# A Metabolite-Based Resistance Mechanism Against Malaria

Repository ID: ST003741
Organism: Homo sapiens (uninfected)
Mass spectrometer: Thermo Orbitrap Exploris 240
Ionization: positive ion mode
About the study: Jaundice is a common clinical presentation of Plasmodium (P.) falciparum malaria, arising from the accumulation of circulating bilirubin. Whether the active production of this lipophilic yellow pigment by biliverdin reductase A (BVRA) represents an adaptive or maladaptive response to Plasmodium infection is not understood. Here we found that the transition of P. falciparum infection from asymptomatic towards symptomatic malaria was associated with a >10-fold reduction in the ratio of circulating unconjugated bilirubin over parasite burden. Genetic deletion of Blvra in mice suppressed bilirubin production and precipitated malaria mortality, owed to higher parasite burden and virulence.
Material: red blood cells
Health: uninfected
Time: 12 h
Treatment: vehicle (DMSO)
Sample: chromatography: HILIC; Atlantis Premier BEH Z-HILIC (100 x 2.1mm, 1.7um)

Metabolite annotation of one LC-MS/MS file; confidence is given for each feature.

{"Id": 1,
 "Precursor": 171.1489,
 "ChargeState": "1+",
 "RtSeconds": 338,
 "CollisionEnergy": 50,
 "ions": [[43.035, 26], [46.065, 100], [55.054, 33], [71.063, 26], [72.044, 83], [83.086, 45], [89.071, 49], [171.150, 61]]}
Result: Best structure, with high confidence: 3-Cyclohexyl-1,1-dimethylurea, CN(C)C(=O)NC1CCCCC1 (C9H18N2O, [M+H]+).
Possible structures for C9H18N2O [M+H]+ (probability): 3-Cyclohexyl-1,1-dimethylurea, CN(C)C(=O)NC1CCCCC1: 0.91 | other: 0.09
Peak formulas, by exact mass: 171.150 C9H19N2O+ precursor | 89.071 C3H9N2O+ (C6H10 lost) | 83.086 C6H11+ (piece *C1CCCCC1) | 72.044 C3H6NO+ (C6H13N lost) | 55.054 C4H7+ | 46.065 C2H8N+

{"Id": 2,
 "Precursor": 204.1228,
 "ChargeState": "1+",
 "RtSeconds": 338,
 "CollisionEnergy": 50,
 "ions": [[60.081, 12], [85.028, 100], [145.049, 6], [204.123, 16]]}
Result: [M+H]+ of Acetylcarnitine (C9H17NO4); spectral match. CC(=O)OC(CC(=O)[O-])C[N+](C)(C)C In shorthand, CAR 2:0.
Peak formulas, by exact mass: 204.123 C9H18NO4+ precursor | 145.049 C6H9O4+ (C3H9N lost) | 85.028 C4H5O2+ acylcarnitine marker | 60.081 C3H10N+ protonated trimethylamine

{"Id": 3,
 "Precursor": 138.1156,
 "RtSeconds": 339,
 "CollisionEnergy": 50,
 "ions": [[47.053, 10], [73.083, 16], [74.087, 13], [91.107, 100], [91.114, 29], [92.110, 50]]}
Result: Unknown.

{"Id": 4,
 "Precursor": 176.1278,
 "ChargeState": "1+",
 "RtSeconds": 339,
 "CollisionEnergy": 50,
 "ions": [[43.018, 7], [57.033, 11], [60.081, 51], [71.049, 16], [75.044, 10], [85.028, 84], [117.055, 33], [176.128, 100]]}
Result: The ion is C8H18NO3+.
Peak formulas, by exact mass: 176.128 C8H18NO3+ precursor | 117.055 C5H9O3+ (C3H9N lost) | 85.028 C4H5O2+ (C4H13NO lost) | 75.044 C3H7O2+ | 71.049 C4H7O+ | 60.081 C3H10N+ | 57.033 C3H5O+ | 43.018 C2H3O+

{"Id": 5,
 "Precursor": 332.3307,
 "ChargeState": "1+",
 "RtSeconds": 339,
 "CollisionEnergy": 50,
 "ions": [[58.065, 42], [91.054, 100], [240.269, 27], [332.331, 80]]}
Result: Benzyl-dimethyl-tetradecylammonium, CCCCCCCCCCCCCC[N+](C)(C)Cc1ccccc1 or a close isomer (C23H42N, [M]+).
Possible structures for C23H42N [M]+ (probability): Benzyl-dimethyl-tetradecylammonium, CCCCCCCCCCCCCC[N+](C)(C)Cc1ccccc1: 0.97 | other: 0.03
Peak formulas, by exact mass: 332.331 C23H42N+ precursor | 240.269 C16H34N+ (C7H8 lost) | 91.054 C7H7+ | 58.065 C3H8N+

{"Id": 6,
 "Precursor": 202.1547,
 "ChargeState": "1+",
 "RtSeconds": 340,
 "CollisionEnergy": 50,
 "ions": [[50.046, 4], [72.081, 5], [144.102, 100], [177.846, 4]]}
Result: The ion is C9H20N3O2+.
Peak formulas, by exact mass: 144.102 C7H14NO2+ (C2H6N2 lost) | 72.081 C4H10N+

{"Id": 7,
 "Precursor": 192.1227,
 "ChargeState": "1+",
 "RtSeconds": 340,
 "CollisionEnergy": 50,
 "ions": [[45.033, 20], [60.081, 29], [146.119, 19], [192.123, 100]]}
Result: The ion is C8H18NO4+.
Peak formulas, by exact mass: 192.123 C8H18NO4+ precursor | 60.081 C3H10N+ | 45.033 C2H5O+

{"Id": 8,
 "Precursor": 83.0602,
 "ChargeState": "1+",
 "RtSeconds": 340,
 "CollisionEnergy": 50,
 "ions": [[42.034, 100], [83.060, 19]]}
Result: The ion is C4H7N2+.
Peak formulas, by exact mass: 83.060 C4H7N2+ precursor | 42.034 C2H4N+ (C2H3N lost)

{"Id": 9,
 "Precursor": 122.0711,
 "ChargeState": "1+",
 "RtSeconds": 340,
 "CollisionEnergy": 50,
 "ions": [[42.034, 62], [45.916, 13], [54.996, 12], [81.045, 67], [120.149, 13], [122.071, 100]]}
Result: The ion is C6H8N3+.
Peak formulas, by exact mass: 122.071 C6H8N3+ precursor | 81.045 C4H5N2+ (C2H3N lost) | 42.034 C2H4N+ (C4H4N2 lost)

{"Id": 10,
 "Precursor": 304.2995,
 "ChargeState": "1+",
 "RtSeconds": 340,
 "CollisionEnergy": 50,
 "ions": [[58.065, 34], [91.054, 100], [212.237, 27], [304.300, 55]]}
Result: Benzododecinium, CCCCCCCCCCCC[N+](C)(C)Cc1ccccc1 or a close isomer (C21H38N, [M]+).
Possible structures for C21H38N [M]+ (probability): Benzododecinium, CCCCCCCCCCCC[N+](C)(C)Cc1ccccc1: 0.97 | other: 0.03
Peak formulas, by exact mass: 304.300 C21H38N+ precursor | 212.237 C14H30N+ (C7H8 lost) | 91.054 C7H7+ | 58.065 C3H8N+

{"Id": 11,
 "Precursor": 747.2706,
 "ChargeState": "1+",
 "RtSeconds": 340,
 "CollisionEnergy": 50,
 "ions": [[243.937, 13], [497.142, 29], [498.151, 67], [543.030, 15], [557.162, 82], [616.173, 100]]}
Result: Not annotated.

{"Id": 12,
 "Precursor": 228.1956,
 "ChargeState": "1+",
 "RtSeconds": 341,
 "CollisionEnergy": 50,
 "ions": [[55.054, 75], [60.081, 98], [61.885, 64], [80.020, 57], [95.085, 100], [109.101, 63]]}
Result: The ion is C13H26NO2+.
Peak formulas, by exact mass: 109.101 C8H13+ | 95.085 C7H11+ | 60.081 C3H10N+ | 55.054 C4H7+

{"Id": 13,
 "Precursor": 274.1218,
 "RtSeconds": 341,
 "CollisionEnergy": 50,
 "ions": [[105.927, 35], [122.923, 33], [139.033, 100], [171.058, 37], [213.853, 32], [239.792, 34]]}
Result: Unknown.

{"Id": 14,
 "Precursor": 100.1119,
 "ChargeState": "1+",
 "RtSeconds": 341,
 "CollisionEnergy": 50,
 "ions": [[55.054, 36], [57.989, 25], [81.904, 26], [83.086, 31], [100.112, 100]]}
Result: The ion is C6H14N+.
Peak formulas, by exact mass: 100.112 C6H14N+ precursor | 83.086 C6H11+ (NH3 lost) | 55.054 C4H7+ (C2H7N lost)

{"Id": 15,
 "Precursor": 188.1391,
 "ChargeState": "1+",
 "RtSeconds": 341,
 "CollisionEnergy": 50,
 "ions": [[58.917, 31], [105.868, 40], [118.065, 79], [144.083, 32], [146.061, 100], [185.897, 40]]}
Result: Unknown.

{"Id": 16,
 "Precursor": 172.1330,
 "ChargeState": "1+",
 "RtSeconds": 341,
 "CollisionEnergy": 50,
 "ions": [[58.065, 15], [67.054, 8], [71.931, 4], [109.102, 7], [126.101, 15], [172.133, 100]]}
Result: The ion is C9H18NO2+.
Peak formulas, by exact mass: 172.133 C9H18NO2+ precursor | 109.102 C8H13+ (CH5NO2 lost) | 67.054 C5H7+ | 58.065 C3H8N+

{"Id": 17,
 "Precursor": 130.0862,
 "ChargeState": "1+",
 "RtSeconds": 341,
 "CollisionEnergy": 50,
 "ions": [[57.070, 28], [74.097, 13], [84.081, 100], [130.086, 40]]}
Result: C6H12NO2+; most likely C6H11NO2 as [M+H]+. No structure assigned. Likely class: Carboxylic acids and derivatives.
Peak formulas, by exact mass: 130.086 C6H12NO2+ precursor | 84.081 C5H10N+ (CH2O2 lost) | 74.097 C4H12N+ (C2O2 lost) | 57.070 C4H9+ (C2H3NO2 lost)

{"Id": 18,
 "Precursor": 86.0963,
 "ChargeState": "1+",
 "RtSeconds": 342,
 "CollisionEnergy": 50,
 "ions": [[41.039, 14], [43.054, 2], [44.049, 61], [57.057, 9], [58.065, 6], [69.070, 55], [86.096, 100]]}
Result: The ion is C5H12N+. May be an in-source fragment.
Peak formulas, by exact mass: 86.096 C5H12N+ precursor | 69.070 C5H9+ (NH3 lost) | 58.065 C3H8N+ (C2H4 lost) | 44.049 C2H6N+ (C3H6 lost) | 41.039 C3H5+ (C2H7N lost)

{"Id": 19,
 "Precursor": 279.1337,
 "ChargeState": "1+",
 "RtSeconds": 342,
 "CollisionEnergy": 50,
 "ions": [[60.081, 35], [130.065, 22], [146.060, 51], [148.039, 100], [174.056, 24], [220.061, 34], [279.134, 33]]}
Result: Tentative composition C14H19N2O4+.
Peak formulas, by exact mass: 279.134 C14H19N2O4+ precursor | 220.061 C11H10NO4+ (C3H9N lost) | 148.039 C8H6NO2+ | 146.060 C9H8NO+ | 130.065 C9H8N+ | 60.081 C3H10N+

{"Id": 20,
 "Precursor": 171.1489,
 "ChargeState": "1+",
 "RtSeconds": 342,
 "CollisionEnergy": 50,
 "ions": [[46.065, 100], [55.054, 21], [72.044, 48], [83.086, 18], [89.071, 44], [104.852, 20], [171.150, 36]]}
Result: Best structure, with high confidence: 3-Cyclohexyl-1,1-dimethylurea, CN(C)C(=O)NC1CCCCC1 (C9H18N2O, [M+H]+). Likely class: Organic carbonic acids and derivatives.
Possible structures for C9H18N2O [M+H]+ (probability): 3-Cyclohexyl-1,1-dimethylurea, CN(C)C(=O)NC1CCCCC1: 0.92 | other: 0.08
Peak formulas, by exact mass: 171.150 C9H19N2O+ precursor | 89.071 C3H9N2O+ (C6H10 lost) | 83.086 C6H11+ (piece *C1CCCCC1) | 72.044 C3H6NO+ (C6H13N lost) | 55.054 C4H7+ | 46.065 C2H8N+

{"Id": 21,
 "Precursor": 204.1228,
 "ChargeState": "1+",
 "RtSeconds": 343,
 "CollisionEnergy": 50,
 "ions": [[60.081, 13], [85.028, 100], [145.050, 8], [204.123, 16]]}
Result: The ion is C9H18NO4+.
Peak formulas, by exact mass: 204.123 C9H18NO4+ precursor | 145.050 C6H9O4+ (C3H9N lost) | 85.028 C4H5O2+ | 60.081 C3H10N+

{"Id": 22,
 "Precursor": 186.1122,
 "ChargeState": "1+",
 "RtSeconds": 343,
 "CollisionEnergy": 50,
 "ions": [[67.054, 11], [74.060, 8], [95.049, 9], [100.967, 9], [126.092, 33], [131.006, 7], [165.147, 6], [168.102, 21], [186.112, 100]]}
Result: C9H16NO3+; most likely C9H15NO3 as [M+H]+. No structure assigned.
Possible structures for C9H15NO3 [M+H]+ (probability): Ecgonine, CN1C2CCC1C(C(=O)O)C(O)C2: 0.31 | other: 0.69
Peak formulas, by exact mass: 186.112 C9H16NO3+ precursor | 168.102 C9H14NO2+ (H2O lost) | 126.092 C7H12NO+ (C2H4O2 lost) | 95.049 C6H7O+ (C3H9NO2 lost) | 74.060 C3H8NO+ | 67.054 C5H7+

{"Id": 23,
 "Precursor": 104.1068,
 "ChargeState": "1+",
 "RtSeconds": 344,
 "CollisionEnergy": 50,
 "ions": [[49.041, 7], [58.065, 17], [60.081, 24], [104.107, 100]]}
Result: The ion is C5H14NO+.
Peak formulas, by exact mass: 104.107 C5H14NO+ precursor | 60.081 C3H10N+ (C2H4O lost) | 58.065 C3H8N+ (C2H6O lost)

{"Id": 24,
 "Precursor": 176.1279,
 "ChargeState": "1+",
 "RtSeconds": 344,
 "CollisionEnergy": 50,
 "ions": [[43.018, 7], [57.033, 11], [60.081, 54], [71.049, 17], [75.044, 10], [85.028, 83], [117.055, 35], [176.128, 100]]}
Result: The ion is C8H18NO3+.
Peak formulas, by exact mass: 176.128 C8H18NO3+ precursor | 117.055 C5H9O3+ (C3H9N lost) | 85.028 C4H5O2+ (C4H13NO lost) | 75.044 C3H7O2+ | 71.049 C4H7O+ | 60.081 C3H10N+ | 57.033 C3H5O+ | 43.018 C2H3O+

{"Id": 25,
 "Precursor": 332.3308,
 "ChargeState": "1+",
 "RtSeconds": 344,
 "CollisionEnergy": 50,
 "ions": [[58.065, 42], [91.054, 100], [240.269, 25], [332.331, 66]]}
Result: Benzyl-dimethyl-tetradecylammonium, CCCCCCCCCCCCCC[N+](C)(C)Cc1ccccc1 or a close isomer (C23H42N, [M]+).
Possible structures for C23H42N [M]+ (probability): Benzyl-dimethyl-tetradecylammonium, CCCCCCCCCCCCCC[N+](C)(C)Cc1ccccc1: 0.97 | other: 0.03
Peak formulas, by exact mass: 332.331 C23H42N+ precursor | 240.269 C16H34N+ (C7H8 lost) | 91.054 C7H7+ | 58.065 C3H8N+

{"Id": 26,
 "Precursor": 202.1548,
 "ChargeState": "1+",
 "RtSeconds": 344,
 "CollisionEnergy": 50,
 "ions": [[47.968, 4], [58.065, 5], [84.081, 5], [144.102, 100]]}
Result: The ion is C9H20N3O2+.
Peak formulas, by exact mass: 144.102 C7H14NO2+ (C2H6N2 lost) | 84.081 C5H10N+ | 58.065 C3H8N+

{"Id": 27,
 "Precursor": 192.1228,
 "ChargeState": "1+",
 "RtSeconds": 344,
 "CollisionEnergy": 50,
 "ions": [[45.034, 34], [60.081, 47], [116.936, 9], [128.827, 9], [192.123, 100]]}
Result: The ion is C8H18NO4+.
Peak formulas, by exact mass: 192.123 C8H18NO4+ precursor | 60.081 C3H10N+ | 45.034 C2H5O+

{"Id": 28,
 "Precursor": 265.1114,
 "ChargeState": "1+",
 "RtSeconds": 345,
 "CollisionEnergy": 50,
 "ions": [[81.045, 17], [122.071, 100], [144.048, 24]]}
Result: C12H17N4OS, seen as [M]+. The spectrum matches Thiamine, Cc1ncc(C[n+]2csc(CCO)c2C)c(=N)[nH]1 (MSI level 2).
Peak formulas, by exact mass: 144.048 C6H10NOS+ | 122.071 C6H8N3+ (piece *Cc1cnc(C)[nH]c1=N) | 81.045 C4H5N2+

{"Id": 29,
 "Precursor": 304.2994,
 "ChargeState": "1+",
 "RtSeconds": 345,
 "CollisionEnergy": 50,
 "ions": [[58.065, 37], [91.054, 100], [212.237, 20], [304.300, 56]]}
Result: Benzododecinium, CCCCCCCCCCCC[N+](C)(C)Cc1ccccc1 or a close isomer (C21H38N, [M]+).
Possible structures for C21H38N [M]+ (probability): Benzododecinium, CCCCCCCCCCCC[N+](C)(C)Cc1ccccc1: 0.97 | other: 0.03
Peak formulas, by exact mass: 304.300 C21H38N+ precursor | 212.237 C14H30N+ (C7H8 lost) | 91.054 C7H7+ | 58.065 C3H8N+

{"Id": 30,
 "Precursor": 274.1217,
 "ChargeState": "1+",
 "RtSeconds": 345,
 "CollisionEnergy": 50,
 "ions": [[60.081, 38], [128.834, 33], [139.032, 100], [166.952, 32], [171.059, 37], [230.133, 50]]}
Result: No confident match or formula.

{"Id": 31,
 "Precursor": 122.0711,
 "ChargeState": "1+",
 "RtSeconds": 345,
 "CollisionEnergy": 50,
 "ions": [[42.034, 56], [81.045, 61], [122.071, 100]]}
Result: The ion is C6H8N3+.
Peak formulas, by exact mass: 122.071 C6H8N3+ precursor | 81.045 C4H5N2+ (C2H3N lost) | 42.034 C2H4N+ (C4H4N2 lost)

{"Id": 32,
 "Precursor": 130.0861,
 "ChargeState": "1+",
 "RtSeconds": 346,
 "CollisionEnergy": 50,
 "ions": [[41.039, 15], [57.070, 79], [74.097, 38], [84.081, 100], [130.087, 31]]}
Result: C6H12NO2+; most likely C6H11NO2 as [M+H]+. No structure assigned.
Possible structures for C6H11NO2 [M+H]+ (probability): Pipecolic acid, O=C(O)C1CCCCN1: 0.21 | 2-imino-4-methylpentanoic acid, CC(C)CC(=N)C(=O)O: 0.03 | other: 0.76
Peak formulas, by exact mass: 130.087 C6H12NO2+ precursor | 84.081 C5H10N+ (CH2O2 lost) | 74.097 C4H12N+ (C2O2 lost) | 57.070 C4H9+ (C2H3NO2 lost) | 41.039 C3H5+ (C3H7NO2 lost)

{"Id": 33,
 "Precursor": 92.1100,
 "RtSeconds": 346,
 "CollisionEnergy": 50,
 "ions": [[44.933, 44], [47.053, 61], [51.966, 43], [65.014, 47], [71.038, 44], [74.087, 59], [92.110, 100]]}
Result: Unknown.
